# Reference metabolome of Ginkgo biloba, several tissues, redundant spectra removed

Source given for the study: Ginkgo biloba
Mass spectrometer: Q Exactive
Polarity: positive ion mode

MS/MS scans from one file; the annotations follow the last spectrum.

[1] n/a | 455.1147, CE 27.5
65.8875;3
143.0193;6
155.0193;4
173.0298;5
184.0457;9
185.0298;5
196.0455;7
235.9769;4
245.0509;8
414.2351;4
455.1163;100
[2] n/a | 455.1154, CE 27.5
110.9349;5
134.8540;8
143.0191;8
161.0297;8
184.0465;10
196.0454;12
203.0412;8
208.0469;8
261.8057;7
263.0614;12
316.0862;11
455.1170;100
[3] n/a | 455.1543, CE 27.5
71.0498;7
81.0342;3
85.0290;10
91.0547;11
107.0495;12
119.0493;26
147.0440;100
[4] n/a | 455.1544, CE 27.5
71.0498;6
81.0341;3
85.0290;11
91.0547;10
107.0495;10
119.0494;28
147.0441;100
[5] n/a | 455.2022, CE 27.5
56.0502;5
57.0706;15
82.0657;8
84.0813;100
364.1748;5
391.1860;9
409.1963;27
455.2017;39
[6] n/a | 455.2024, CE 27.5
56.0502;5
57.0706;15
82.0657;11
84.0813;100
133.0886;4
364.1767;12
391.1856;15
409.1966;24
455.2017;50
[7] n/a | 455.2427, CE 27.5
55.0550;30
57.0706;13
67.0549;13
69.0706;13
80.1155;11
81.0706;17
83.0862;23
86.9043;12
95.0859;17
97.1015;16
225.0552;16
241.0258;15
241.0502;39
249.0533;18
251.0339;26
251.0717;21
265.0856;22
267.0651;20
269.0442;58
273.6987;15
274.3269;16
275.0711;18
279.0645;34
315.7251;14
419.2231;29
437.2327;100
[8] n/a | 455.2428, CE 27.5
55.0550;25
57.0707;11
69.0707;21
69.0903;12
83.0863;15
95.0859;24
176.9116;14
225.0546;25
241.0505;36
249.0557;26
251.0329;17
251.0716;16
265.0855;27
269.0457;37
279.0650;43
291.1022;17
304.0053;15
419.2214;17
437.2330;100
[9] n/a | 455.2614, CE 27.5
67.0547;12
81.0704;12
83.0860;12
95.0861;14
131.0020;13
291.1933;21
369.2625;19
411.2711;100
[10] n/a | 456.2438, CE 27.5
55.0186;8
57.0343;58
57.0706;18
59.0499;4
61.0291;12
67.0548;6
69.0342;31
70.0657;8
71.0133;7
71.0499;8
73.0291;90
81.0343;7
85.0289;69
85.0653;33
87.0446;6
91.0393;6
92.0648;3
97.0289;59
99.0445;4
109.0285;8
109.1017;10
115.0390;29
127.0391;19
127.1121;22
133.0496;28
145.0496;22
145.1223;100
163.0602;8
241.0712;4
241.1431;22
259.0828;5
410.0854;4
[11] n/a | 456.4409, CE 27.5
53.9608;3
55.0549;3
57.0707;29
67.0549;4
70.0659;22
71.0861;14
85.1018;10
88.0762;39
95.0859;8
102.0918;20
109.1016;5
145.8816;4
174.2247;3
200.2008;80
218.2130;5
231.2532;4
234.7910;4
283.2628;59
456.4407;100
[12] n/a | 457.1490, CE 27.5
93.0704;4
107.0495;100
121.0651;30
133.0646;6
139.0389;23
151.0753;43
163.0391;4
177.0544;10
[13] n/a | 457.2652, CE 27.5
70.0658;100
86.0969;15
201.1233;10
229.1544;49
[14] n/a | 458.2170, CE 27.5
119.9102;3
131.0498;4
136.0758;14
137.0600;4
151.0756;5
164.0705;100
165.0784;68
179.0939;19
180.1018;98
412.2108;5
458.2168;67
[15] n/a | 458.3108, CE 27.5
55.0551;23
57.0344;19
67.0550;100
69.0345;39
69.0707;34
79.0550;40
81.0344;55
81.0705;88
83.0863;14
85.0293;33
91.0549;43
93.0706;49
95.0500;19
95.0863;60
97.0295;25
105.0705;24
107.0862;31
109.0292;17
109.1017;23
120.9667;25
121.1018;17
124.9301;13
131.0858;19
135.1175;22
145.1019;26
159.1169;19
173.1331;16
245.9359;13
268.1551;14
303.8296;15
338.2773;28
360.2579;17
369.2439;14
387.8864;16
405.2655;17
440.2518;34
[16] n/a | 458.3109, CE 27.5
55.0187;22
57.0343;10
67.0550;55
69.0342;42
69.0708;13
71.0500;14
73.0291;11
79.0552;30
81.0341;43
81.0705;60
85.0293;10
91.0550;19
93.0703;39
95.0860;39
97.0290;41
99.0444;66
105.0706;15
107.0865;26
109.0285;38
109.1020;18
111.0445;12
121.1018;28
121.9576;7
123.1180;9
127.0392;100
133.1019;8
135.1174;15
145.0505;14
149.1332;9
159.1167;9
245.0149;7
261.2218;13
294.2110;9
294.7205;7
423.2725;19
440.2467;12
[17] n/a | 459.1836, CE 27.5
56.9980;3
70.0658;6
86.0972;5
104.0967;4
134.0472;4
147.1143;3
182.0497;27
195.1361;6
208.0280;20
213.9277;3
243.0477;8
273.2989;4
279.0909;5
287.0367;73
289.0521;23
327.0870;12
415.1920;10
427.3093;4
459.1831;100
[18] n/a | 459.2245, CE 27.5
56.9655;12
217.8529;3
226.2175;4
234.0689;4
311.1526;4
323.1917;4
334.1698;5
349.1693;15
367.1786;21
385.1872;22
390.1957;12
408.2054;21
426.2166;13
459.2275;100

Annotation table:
1 (455.1147): Unknown.
2 (455.1154): No confident match or formula.
3 (455.1543): The ion is C21H27O11+.
Annotated peaks: 71.0498 C4H7O+ | 85.0290 C4H5O2+ | 91.0547 C7H7+ | 107.0495 C7H7O+ | 119.0493 C8H7O+ | 147.0440 C9H7O2+
4 (455.1544): The ion is C21H27O11+. Confidence 1.00.
Annotated peaks: 71.0498 C4H7O+ | 85.0290 C4H5O2+ | 91.0547 C7H7+ | 107.0495 C7H7O+ | 119.0494 C8H7O+ | 147.0441 C9H7O2+
5 (455.2022): Ion C21H31N2O9+; neutral C21H30N2O9, RDBE 8; structure open.
Annotated peaks: 56.0502 C3H6N+ | 57.0706 C4H9+ | 82.0657 C5H8N+ | 84.0813 C5H10N+ | 364.1748 C19H26NO6+ | 391.1860 C20H27N2O6+ | 409.1963 C20H29N2O7+ | 455.2017 C21H31N2O9+ precursor
6 (455.2024): Ion C21H31N2O9+; neutral C21H30N2O9, RDBE 8; structure open.
Annotated peaks: 56.0502 C3H6N+ | 57.0706 C4H9+ | 82.0657 C5H8N+ | 84.0813 C5H10N+ | 364.1767 C19H26NO6+ | 391.1856 C20H27N2O6+ | 409.1966 C20H29N2O7+ | 455.2017 C21H31N2O9+ precursor
7 (455.2427): The ion is C27H35O6+.
Annotated peaks: 55.0550 C4H7+ | 57.0706 C4H9+ | 67.0549 C5H7+ | 69.0706 C5H9+ | 81.0706 C6H9+ | 83.0862 C6H11+ | 95.0859 C7H11+ | 97.1015 C7H13+ | 225.0552 C14H9O3+ | 241.0502 C14H9O4+ | 265.0856 C17H13O3+ | 267.0651 C16H11O4+ | 269.0442 C15H9O5+ | 419.2231 C27H31O4+ | 437.2327 C27H33O5+
8 (455.2428): The ion is C27H35O6+. Confidence 0.96.
Annotated peaks: 55.0550 C4H7+ | 57.0707 C4H9+ | 69.0707 C5H9+ | 83.0863 C6H11+ | 95.0859 C7H11+ | 225.0546 C14H9O3+ | 241.0505 C14H9O4+ | 249.0557 C16H9O3+ | 265.0855 C17H13O3+ | 269.0457 C15H9O5+ | 419.2214 C27H31O4+ | 437.2330 C27H33O5+
9 (455.2614): Ion C22H40NaO8+, likely [M+Na]+ of C22H40O8; structure open.
Annotated peaks: 67.0547 C5H7+ | 81.0704 C6H9+ | 83.0860 C6H11+ | 95.0861 C7H11+ | 291.1933 C16H28NaO3+ | 369.2625 C19H38NaO5+ | 411.2711 C21H40NaO6+
10 (456.2438): Ion C19H38NO11+, likely [M+NH4]+ of C19H34O11; structure open. Class: Fatty Acyls. Confidence 0.96.
Ranked candidates for C19H34O11 [M+NH4]+: 0.21 CCCCCCCC(=O)OC1OC(COC2OCC(O)C(O)C2O)C(O)C(O)C1O (in silico) | 0.79 not listed
Annotated peaks: 55.0186 C3H3O+ | 57.0343 C3H5O+ | 57.0706 C4H9+ | 61.0291 C2H5O2+ | 67.0548 C5H7+ | 69.0342 C4H5O+ | 71.0133 C3H3O2+ | 71.0499 C4H7O+ | 73.0291 C3H5O2+ | 81.0343 C5H5O+ | 85.0289 C4H5O2+ | 85.0653 C5H9O+ | 87.0446 C4H7O2+ | 91.0393 C3H7O3+ | 97.0289 C5H5O2+ | 109.0285 C6H5O2+ | 109.1017 C8H13+ | 115.0390 C5H7O3+ | 127.0391 C6H7O3+ | 127.1121 C8H15O+ | 133.0496 C5H9O4+ | 145.0496 C6H9O4+ | 145.1223 C8H17O2+ | 163.0602 C6H11O5+ | 241.0712 C11H13O6+ | 241.1431 C13H21O4+
11 (456.4409): Best ion formula, uncertain: C28H58NO3+. Confidence 0.89.
Annotated peaks: 57.0707 C4H9+ | 67.0549 C5H7+ | 71.0861 C5H11+ | 85.1018 C6H13+ | 95.0859 C7H11+ | 109.1016 C8H13+ | 200.2008 C12H26NO+ | 283.2628 C18H35O2+ | 456.4407 C28H58NO3+ precursor
12 (457.1490): Best ion formula, uncertain: C24H25O9+.
Annotated peaks: 107.0495 C7H7O+ | 121.0651 C8H9O+ | 133.0646 C9H9O+ | 139.0389 C7H7O3+ | 151.0753 C9H11O2+ | 163.0391 C9H7O3+ | 177.0544 C10H9O3+
13 (457.2652): The ion is C21H37N4O7+. Class: Polypeptides. Confidence 1.00.
Annotated peaks: 70.0658 C4H8N+ | 86.0969 C5H12N+ | 201.1233 C9H17N2O3+ | 229.1544 C11H21N2O3+
14 (458.2170): Level 4: C25H31NO7 | [M+H]+.
Annotated peaks: 136.0758 C8H10NO+ | 151.0756 C9H11O2+ | 164.0705 C9H10NO2+ | 165.0784 C9H11NO2+• | 179.0939 C10H13NO2+• | 180.1018 C10H14NO2+ | 458.2168 C25H32NO7+ precursor
15 (458.3108): Ion C24H44NO7+, likely [M+NH4]+ of C24H40O7; structure open.
Annotated peaks: 55.0551 C4H7+ | 57.0344 C3H5O+ | 67.0550 C5H7+ | 69.0345 C4H5O+ | 69.0707 C5H9+ | 79.0550 C6H7+ | 81.0344 C5H5O+ | 81.0705 C6H9+ | 83.0863 C6H11+ | 85.0293 C4H5O2+ | 91.0549 C7H7+ | 93.0706 C7H9+ | 95.0500 C6H7O+ | 95.0863 C7H11+ | 97.0295 C5H5O2+ | 105.0705 C8H9+ | 107.0862 C8H11+ | 109.0292 C6H5O2+ | 109.1017 C8H13+ | 121.1018 C9H13+ | 131.0858 C10H11+ | 135.1175 C10H15+ | 145.1019 C11H13+ | 159.1169 C12H15+ | 173.1331 C13H17+ | 268.1551 C14H22NO4+ | 369.2439 C24H33O3+
16 (458.3109): Ion C24H44NO7+, likely [M+NH4]+ of C24H40O7; structure open.
Annotated peaks: 55.0187 C3H3O+ | 57.0343 C3H5O+ | 67.0550 C5H7+ | 69.0342 C4H5O+ | 69.0708 C5H9+ | 71.0500 C4H7O+ | 73.0291 C3H5O2+ | 79.0552 C6H7+ | 81.0341 C5H5O+ | 81.0705 C6H9+ | 85.0293 C4H5O2+ | 91.0550 C7H7+ | 93.0703 C7H9+ | 95.0860 C7H11+ | 97.0290 C5H5O2+ | 99.0444 C5H7O2+ | 105.0706 C8H9+ | 107.0865 C8H11+ | 109.0285 C6H5O2+ | 109.1020 C8H13+ | 111.0445 C6H7O2+ | 121.1018 C9H13+ | 127.0392 C6H7O3+ | 133.1019 C10H13+ | 135.1174 C10H15+ | 145.0505 C6H9O4+ | 149.1332 C11H17+ | 159.1167 C12H15+ | 261.2218 C18H29O+
17 (459.1836): Unknown.
18 (459.2245): Not annotated.
